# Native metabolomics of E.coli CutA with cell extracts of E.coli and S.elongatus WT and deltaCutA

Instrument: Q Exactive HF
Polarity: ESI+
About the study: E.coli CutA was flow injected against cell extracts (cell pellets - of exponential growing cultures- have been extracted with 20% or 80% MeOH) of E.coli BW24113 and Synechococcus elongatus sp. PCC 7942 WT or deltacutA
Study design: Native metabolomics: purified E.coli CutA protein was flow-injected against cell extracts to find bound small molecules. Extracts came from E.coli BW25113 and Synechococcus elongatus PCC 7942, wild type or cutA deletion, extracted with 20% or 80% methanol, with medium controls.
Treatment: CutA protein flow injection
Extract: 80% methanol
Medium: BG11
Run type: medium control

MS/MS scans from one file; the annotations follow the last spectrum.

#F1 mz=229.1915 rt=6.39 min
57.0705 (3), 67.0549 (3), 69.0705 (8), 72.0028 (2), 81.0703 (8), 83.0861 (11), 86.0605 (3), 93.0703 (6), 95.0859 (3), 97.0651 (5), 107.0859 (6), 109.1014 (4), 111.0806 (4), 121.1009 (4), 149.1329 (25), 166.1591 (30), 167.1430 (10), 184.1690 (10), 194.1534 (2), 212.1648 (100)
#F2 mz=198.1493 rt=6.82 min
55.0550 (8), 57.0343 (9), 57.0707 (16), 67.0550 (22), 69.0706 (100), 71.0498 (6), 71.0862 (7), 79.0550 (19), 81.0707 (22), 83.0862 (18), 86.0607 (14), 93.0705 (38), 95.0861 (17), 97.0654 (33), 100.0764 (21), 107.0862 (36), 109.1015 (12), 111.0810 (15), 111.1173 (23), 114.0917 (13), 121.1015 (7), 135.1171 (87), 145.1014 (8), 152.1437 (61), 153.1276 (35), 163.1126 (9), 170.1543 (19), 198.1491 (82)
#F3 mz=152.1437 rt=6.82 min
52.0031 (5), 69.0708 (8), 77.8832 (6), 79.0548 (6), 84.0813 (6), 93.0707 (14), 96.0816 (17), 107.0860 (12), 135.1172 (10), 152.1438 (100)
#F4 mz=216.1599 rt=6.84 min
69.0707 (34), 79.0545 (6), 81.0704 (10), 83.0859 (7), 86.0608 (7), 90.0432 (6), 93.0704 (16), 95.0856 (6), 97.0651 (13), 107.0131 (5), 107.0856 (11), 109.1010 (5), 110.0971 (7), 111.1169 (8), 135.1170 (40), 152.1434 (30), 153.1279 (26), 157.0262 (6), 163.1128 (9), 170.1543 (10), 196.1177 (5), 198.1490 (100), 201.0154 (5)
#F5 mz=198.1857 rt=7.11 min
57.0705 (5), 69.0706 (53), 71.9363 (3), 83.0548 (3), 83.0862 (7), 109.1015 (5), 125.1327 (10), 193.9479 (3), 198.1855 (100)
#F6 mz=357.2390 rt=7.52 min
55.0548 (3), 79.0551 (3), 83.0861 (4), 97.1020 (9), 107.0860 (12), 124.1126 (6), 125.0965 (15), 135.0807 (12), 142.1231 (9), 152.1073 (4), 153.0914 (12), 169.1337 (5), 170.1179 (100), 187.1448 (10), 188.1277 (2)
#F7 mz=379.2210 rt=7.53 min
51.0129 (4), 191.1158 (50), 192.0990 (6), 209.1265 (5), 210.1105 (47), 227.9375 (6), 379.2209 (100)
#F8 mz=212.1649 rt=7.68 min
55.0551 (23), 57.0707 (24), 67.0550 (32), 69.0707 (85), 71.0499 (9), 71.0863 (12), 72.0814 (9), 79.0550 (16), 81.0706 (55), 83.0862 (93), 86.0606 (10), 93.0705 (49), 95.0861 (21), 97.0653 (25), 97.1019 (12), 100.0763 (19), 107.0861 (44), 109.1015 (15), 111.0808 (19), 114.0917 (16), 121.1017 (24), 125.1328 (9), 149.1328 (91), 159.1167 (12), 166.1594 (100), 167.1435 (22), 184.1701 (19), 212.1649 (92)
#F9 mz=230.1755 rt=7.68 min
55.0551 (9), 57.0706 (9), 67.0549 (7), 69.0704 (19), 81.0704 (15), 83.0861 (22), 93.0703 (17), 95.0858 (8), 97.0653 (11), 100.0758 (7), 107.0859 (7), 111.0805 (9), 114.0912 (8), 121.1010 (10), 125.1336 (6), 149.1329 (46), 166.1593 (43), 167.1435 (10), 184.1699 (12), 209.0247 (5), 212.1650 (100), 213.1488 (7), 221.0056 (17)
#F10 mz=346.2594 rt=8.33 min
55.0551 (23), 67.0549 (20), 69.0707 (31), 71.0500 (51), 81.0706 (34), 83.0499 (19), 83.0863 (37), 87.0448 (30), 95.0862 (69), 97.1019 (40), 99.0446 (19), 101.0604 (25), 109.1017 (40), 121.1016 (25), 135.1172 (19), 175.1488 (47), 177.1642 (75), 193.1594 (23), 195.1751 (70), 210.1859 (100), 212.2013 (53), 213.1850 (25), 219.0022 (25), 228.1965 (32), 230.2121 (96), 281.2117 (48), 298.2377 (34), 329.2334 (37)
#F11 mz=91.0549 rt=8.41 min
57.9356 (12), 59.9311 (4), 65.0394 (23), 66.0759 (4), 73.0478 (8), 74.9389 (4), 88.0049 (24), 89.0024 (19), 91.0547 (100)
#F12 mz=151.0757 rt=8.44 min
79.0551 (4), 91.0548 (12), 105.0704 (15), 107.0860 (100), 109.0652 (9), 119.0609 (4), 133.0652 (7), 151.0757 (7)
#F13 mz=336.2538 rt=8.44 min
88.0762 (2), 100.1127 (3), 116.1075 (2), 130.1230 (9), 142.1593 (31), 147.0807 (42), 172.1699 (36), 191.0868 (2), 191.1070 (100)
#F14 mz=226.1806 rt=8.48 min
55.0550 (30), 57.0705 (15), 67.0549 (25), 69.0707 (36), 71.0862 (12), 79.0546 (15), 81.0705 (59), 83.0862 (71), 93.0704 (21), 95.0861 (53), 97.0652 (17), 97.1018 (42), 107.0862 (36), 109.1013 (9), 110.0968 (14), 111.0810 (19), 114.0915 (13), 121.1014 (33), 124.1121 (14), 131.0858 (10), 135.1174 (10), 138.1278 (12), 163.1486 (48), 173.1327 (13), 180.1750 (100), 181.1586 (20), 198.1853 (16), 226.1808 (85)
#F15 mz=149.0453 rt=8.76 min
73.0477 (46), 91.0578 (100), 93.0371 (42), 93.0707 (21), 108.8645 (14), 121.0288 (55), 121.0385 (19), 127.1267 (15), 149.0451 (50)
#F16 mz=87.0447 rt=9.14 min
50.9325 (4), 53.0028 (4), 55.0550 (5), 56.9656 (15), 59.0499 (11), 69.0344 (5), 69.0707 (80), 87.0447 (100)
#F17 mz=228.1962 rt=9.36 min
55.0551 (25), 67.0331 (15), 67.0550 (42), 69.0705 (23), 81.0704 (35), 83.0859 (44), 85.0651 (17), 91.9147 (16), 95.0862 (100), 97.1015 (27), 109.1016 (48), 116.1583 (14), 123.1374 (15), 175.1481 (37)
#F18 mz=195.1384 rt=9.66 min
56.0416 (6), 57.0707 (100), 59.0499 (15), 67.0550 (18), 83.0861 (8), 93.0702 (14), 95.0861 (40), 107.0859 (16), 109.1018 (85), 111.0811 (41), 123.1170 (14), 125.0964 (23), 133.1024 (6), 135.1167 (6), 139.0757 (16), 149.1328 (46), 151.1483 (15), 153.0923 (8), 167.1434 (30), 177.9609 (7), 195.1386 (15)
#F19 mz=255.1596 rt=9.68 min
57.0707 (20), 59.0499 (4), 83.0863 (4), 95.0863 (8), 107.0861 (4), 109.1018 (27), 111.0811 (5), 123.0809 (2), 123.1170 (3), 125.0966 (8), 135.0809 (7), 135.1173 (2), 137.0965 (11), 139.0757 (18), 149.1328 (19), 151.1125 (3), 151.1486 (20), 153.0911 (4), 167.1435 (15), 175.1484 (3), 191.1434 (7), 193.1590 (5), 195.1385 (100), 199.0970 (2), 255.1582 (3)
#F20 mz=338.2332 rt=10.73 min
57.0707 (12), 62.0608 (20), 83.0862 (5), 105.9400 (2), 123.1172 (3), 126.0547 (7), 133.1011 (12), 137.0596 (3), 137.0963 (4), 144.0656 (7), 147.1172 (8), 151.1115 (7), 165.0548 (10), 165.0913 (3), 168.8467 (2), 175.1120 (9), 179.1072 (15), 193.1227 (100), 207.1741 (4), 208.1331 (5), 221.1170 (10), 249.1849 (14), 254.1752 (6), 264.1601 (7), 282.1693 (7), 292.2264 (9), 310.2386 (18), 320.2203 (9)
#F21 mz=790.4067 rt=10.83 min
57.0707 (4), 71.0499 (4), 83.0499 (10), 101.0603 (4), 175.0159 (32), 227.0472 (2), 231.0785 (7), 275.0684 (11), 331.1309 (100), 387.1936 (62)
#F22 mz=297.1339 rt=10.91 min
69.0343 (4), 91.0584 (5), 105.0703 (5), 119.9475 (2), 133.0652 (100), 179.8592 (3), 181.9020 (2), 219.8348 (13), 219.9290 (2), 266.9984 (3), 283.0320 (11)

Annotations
F1 (229.1915): Ion formula C12H25N2O2+; adduct and structure open.
Annotated peaks: 69.0705 = C5H9+ | 81.0703 = C6H9+ | 83.0861 = C6H11+ | 93.0703 = C7H9+ | 97.0651 = C6H9O+ | 107.0859 = C8H11+ | 121.1009 = C9H13+ | 149.1329 = C11H17+ (loss of CH8N2O2) | 166.1591 = C11H20N+ (loss of CH5NO2) | 167.1430 = C11H19O+ (loss of CH6N2O) | 212.1648 = C12H22NO2+ (loss of NH3)
Chance of each structure for C12H24N2O2 [M+H]+: Dodecanediamide, NC(=O)CCCCCCCCCCC(N)=O (0.36) | not listed (0.64)
F2 (198.1493): Ion formula C11H20NO2+; adduct and structure open.
Annotated peaks: 55.0550 = C4H7+ | 57.0343 = C3H5O+ | 57.0707 = C4H9+ | 67.0550 = C5H7+ | 69.0706 = C5H9+ | 71.0498 = C4H7O+ | 71.0862 = C5H11+ | 79.0550 = C6H7+ | 81.0707 = C6H9+ | 83.0862 = C6H11+ | 86.0607 = C4H8NO+ | 93.0705 = C7H9+ | 95.0861 = C7H11+ | 97.0654 = C6H9O+ | 100.0764 = C5H10NO+ (loss of C6H10O) | 107.0862 = C8H11+ (loss of C3H9NO2) | 109.1015 = C8H13+ (loss of C3H7NO2) | 111.0810 = C7H11O+ (loss of C4H9NO) | 111.1173 = C8H15+ (loss of C3H5NO2) | 114.0917 = C6H12NO+ (loss of C5H8O) | 121.1015 = C9H13+ (loss of C2H7NO2) | 135.1171 = C10H15+ (loss of CH5NO2) | 145.1014 = C11H13+ (loss of 2 H2O + NH3) | 152.1437 = C10H18N+ (loss of CH2O2) | 153.1276 = C10H17O+ (loss of CH3NO) | 163.1126 = C11H15O+ (loss of H2O + NH3) | 170.1543 = C10H20NO+ (loss of CO) | 198.1491 = precursor
Chance of each structure: azacyclododecane-2,12-dione, O=C1CCCCCCCCCC(=O)N1 as [M+H]+ (0.09) | 11-amino-11-oxoundecanoic acid, NC(=O)CCCCCCCCCC(=O)O as [M+H-H2O]+ (in silico) (0.03) | not listed (0.88)
F3 (152.1437): Ion formula C10H18N+; adduct and structure open.
Annotated peaks: 69.0708 = C5H9+ (loss of C5H9N) | 79.0548 = C6H7+ (loss of C4H11N) | 84.0813 = C5H10N+ (loss of C5H8) | 93.0707 = C7H9+ (loss of C3H9N) | 96.0816 = C6H10N+ (loss of C4H8) | 107.0860 = C8H11+ (loss of C2H7N) | 135.1172 = C10H15+ (loss of NH3) | 152.1438 = precursor
F4 (216.1599): C11H22NO3+; most likely C11H21NO3 as [M+H]+. No structure assigned.
Annotated peaks: 69.0707 = C5H9+ | 79.0545 = C6H7+ | 81.0704 = C6H9+ | 83.0859 = C6H11+ | 86.0608 = C4H8NO+ | 93.0704 = C7H9+ | 95.0856 = C7H11+ | 97.0651 = C6H9O+ | 107.0856 = C8H11+ | 109.1010 = C8H13+ | 110.0971 = C7H12N+ | 111.1169 = C8H15+ | 135.1170 = C10H15+ (loss of CH7NO3) | 152.1434 = C10H18N+ (loss of CH2O2 + H2O) | 153.1279 = C10H17O+ (loss of CH5NO2) | 163.1128 = C11H15O+ (loss of 2 H2O + NH3) | 170.1543 = C10H20NO+ (loss of CH2O2) | 198.1490 = C11H20NO2+ (loss of H2O)
Chance of each structure for C11H21NO3 [M+H]+: 11-amino-11-oxoundecanoic acid, NC(=O)CCCCCCCCCC(=O)O (in silico) (0.19) | 11-amino-2-oxoundecanoic acid, NCCCCCCCCCC(=O)C(=O)O (0.03) | not listed (0.78)
F5 (198.1857): Ion formula C12H24NO+; adduct and structure open.
Annotated peaks: 57.0705 = C4H9+ | 69.0706 = C5H9+ | 83.0862 = C6H11+ | 109.1015 = C8H13+ (loss of C4H11NO) | 125.1327 = C9H17+ (loss of C3H7NO) | 198.1855 = precursor
F6 (357.2390): C18H33N2O5+; most likely C18H32N2O5 as [M+H]+. No structure assigned.
Annotated peaks: 83.0861 = C6H11+ | 97.1020 = C7H13+ | 107.0860 = C8H11+ | 124.1126 = C8H14N+ | 125.0965 = C8H13O+ | 135.0807 = C9H11O+ | 142.1231 = C8H16NO+ | 153.0914 = C9H13O2+ | 169.1337 = C9H17N2O+ | 170.1179 = C9H16NO2+ | 187.1448 = C9H19N2O2+
Chance of each structure for C18H32N2O5 [M+H]+: NC(=O)CCCCCCCC(=O)NC(=O)CCCCCCCC(=O)O (in silico) (0.19) | not listed (0.81)
F7 (379.2210): C18H32N2NaO5+; most likely C18H32N2O5 as [M+Na]+. No structure assigned.
Annotated peaks: 191.1158 = C9H16N2NaO+ | 209.1265 = C9H18N2NaO2+ | 210.1105 = C9H17NNaO3+ | 379.2209 = precursor
F8 (212.1649): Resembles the [M+H-H2O]+ spectrum of Dodecanedioic acid (O=C(O)CCCCCCCCCCC(=O)O, m/z 213.1485); the precursor differs by +HN -O. (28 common, 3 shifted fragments) Ion formula C12H22NO2+. Most simply O replaced by NH (such as acid to amide), position undetermined. The scaffold is a hypothesis. May be an in-source fragment of F9.
Annotated peaks: 55.0551 = C4H7+ | 57.0707 = C4H9+ | 67.0550 = C5H7+ | 69.0707 = C5H9+ | 71.0499 = C4H7O+ | 71.0863 = C5H11+ | 79.0550 = C6H7+ | 81.0706 = C6H9+ | 83.0862 = C6H11+ | 93.0705 = C7H9+ | 95.0861 = C7H11+ | 97.0653 = C6H9O+ | 97.1019 = C7H13+ | 107.0861 = C8H11+ | 109.1015 = C8H13+ | 111.0808 = C7H11O+ | 114.0917 = C6H12NO+ (loss of C6H10O) | 121.1017 = C9H13+ (loss of C3H9NO2) | 125.1328 = C9H17+ (loss of C3H5NO2) | 149.1328 = C11H17+ (loss of CH5NO2) | 159.1167 = C12H15+ (loss of 2 H2O + NH3) | 166.1594 = C11H20N+ (loss of CH2O2) | 167.1435 = C11H19O+ (loss of CH3NO) | 212.1649 = precursor
F9 (230.1755): C12H24NO3+; most likely C12H23NO3 as [M+H]+. No structure assigned. Class: Fatty Acyls.
Annotated peaks: 55.0551 = C4H7+ | 57.0706 = C4H9+ | 67.0549 = C5H7+ | 69.0704 = C5H9+ | 81.0704 = C6H9+ | 83.0861 = C6H11+ | 93.0703 = C7H9+ | 95.0858 = C7H11+ | 97.0653 = C6H9O+ | 100.0758 = C5H10NO+ | 107.0859 = C8H11+ | 111.0805 = C7H11O+ | 114.0912 = C6H12NO+ | 121.1010 = C9H13+ | 125.1336 = C9H17+ | 149.1329 = C11H17+ (loss of CH7NO3) | 166.1593 = C11H20N+ (loss of CH2O2 + H2O) | 167.1435 = C11H19O+ (loss of CH5NO2) | 184.1699 = C11H22NO+ (loss of CH2O2) | 212.1650 = C12H22NO2+ (loss of H2O) | 213.1488 = C12H21O3+ (loss of NH3)
Chance of each structure for C12H23NO3 [M+H]+: 12-amino-12-oxododecanoic acid, NC(=O)CCCCCCCCCCC(=O)O (in silico) (0.21) | not listed (0.79)
F10 (346.2594): Ion formula C18H36NO5+; adduct and structure open.
Annotated peaks: 55.0551 = C4H7+ | 67.0549 = C5H7+ | 69.0707 = C5H9+ | 71.0500 = C4H7O+ | 81.0706 = C6H9+ | 83.0499 = C5H7O+ | 83.0863 = C6H11+ | 87.0448 = C4H7O2+ | 95.0862 = C7H11+ | 97.1019 = C7H13+ | 99.0446 = C5H7O2+ | 101.0604 = C5H9O2+ | 109.1017 = C8H13+ | 121.1016 = C9H13+ | 135.1172 = C10H15+ | 175.1488 = C13H19+ | 177.1642 = C13H21+ | 195.1751 = C13H23O+ | 210.1859 = C13H24NO+ | 212.2013 = C13H26NO+ | 213.1850 = C13H25O2+ | 228.1965 = C13H26NO2+ | 230.2121 = C13H28NO2+ | 281.2117 = C17H29O3+ (loss of CH7NO2) | 329.2334 = C18H33O5+ (loss of NH3)
F11 (91.0549): Unknown.
F12 (151.0757): C9H11O2+; most likely C9H10O2 as [M+H]+. No structure assigned. Class: Benzene and substituted derivatives.
Annotated peaks: 79.0551 = C6H7+ (loss of C3H4O2) | 91.0548 = C7H7+ (loss of C2H4O2) | 105.0704 = C8H9+ (loss of CH2O2) | 107.0860 = C8H11+ (loss of CO2) | 109.0652 = C7H9O+ (loss of C2H2O) | 133.0652 = C9H9O+ (loss of H2O) | 151.0757 = precursor
Chance of each structure for C9H10O2 [M+H]+: 3,4-Dimethylbenzoic acid, Cc1ccc(C(=O)O)cc1C (0.23) | Hydrocinnamic acid, O=C(O)CCc1ccccc1 (0.09) | 3,5-dimethylbenzoic acid, Cc1cc(C)cc(C(=O)O)c1 (0.08) | 2,3-dimethylbenzoic acid, Cc1cccc(C(=O)O)c1C (0.07) | 2,4-dimethylbenzoic acid, Cc1ccc(C(=O)O)c(C)c1 (0.05) | not listed (0.48)
F13 (336.2538): Ion formula C20H34NO3+; adduct and structure open.
Annotated peaks: 130.1230 = C7H16NO+ | 142.1593 = C9H20N+ | 147.0807 = C10H11O+ | 172.1699 = C10H22NO+ | 191.1070 = C12H15O2+
F14 (226.1806): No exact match. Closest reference: FA 13:1;O2 ([M+H-H2O]+ 227.1642), shifted by -0.9840 (+HN -O). (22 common, 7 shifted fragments) That gives C13H24NO2+. Suggests O replaced by NH (such as acid to amide). Treat the relationship as a lead only.
Annotated peaks: 55.0550 = C4H7+ | 57.0705 = C4H9+ | 67.0549 = C5H7+ | 69.0707 = C5H9+ | 71.0862 = C5H11+ | 79.0546 = C6H7+ | 81.0705 = C6H9+ | 83.0862 = C6H11+ | 93.0704 = C7H9+ | 95.0861 = C7H11+ | 97.0652 = C6H9O+ | 97.1018 = C7H13+ | 107.0862 = C8H11+ | 109.1013 = C8H13+ | 110.0968 = C7H12N+ | 111.0810 = C7H11O+ | 114.0915 = C6H12NO+ | 121.1014 = C9H13+ | 124.1121 = C8H14N+ | 135.1174 = C10H15+ (loss of C3H9NO2) | 138.1278 = C9H16N+ (loss of C4H8O2) | 163.1486 = C12H19+ (loss of CH5NO2) | 180.1750 = C12H22N+ (loss of CH2O2) | 181.1586 = C12H21O+ (loss of CH3NO) | 226.1808 = precursor
F15 (149.0453): Unknown.
F16 (87.0447): Unassigned.
F17 (228.1962): Ion formula C13H26NO2+; adduct and structure open.
Annotated peaks: 55.0551 = C4H7+ | 67.0550 = C5H7+ | 69.0705 = C5H9+ | 81.0704 = C6H9+ | 83.0859 = C6H11+ | 85.0651 = C5H9O+ | 95.0862 = C7H11+ | 97.1015 = C7H13+ | 109.1016 = C8H13+ | 175.1481 = C13H19+ (loss of 2 H2O + NH3)
F18 (195.1384): Ion formula C12H19O2+; adduct and structure open.
Annotated peaks: 57.0707 = C4H9+ | 59.0499 = C3H7O+ | 67.0550 = C5H7+ | 83.0861 = C6H11+ | 93.0702 = C7H9+ | 95.0861 = C7H11+ | 107.0859 = C8H11+ (loss of C4H8O2) | 109.1018 = C8H13+ (loss of C4H6O2) | 111.0811 = C7H11O+ (loss of C5H8O) | 123.1170 = C9H15+ (loss of C3H4O2) | 125.0964 = C8H13O+ (loss of C4H6O) | 133.1024 = C10H13+ (loss of C2H6O2) | 135.1167 = C10H15+ (loss of C2H4O2) | 139.0757 = C8H11O2+ (loss of C4H8) | 149.1328 = C11H17+ (loss of CH2O2) | 151.1483 = C11H19+ (loss of CO2) | 153.0923 = C9H13O2+ (loss of C3H6) | 167.1434 = C11H19O+ (loss of CO) | 195.1386 = precursor
F19 (255.1596): C14H23O4+; most likely C14H22O4 as [M+H]+. No structure assigned.
Annotated peaks: 57.0707 = C4H9+ | 83.0863 = C6H11+ | 95.0863 = C7H11+ | 107.0861 = C8H11+ | 109.1018 = C8H13+ | 111.0811 = C7H11O+ | 125.0966 = C8H13O+ | 135.0809 = C9H11O+ | 137.0965 = C9H13O+ | 139.0757 = C8H11O2+ | 149.1328 = C11H17+ | 151.1486 = C11H19+ | 153.0911 = C9H13O2+ | 167.1435 = C11H19O+ (loss of C3H4O3) | 191.1434 = C13H19O+ (loss of CH2O2 + H2O) | 193.1590 = C13H21O+ (loss of CH2O3) | 195.1385 = C12H19O2+ (loss of C2H4O2) | 255.1582 = precursor
F20 (338.2332): Ion formula C19H32NO4+; adduct and structure open.
Annotated peaks: 57.0707 = C4H9+ | 62.0608 = C2H8NO+ | 83.0862 = C6H11+ | 126.0547 = C6H8NO2+ | 133.1011 = C10H13+ | 137.0963 = C9H13O+ | 144.0656 = C6H10NO3+ | 147.1172 = C11H15+ | 151.1115 = C10H15O+ | 165.0548 = C9H9O3+ | 175.1120 = C12H15O+ | 179.1072 = C11H15O2+ | 193.1227 = C12H17O2+ | 208.1331 = C12H18NO2+ | 249.1849 = C16H25O2+ (loss of C3H7NO2) | 254.1752 = C14H24NO3+ (loss of C5H8O) | 264.1601 = C15H22NO3+ (loss of C4H10O) | 310.2386 = C18H32NO3+ (loss of CO)
F21 (790.4067): No annotation.
F22 (297.1339): C15H21O6+; most likely C15H20O6 as [M+H]+. No structure assigned. Class: Benzene and substituted derivatives.
Annotated peaks: 105.0703 = C8H9+ | 133.0652 = C9H9O+
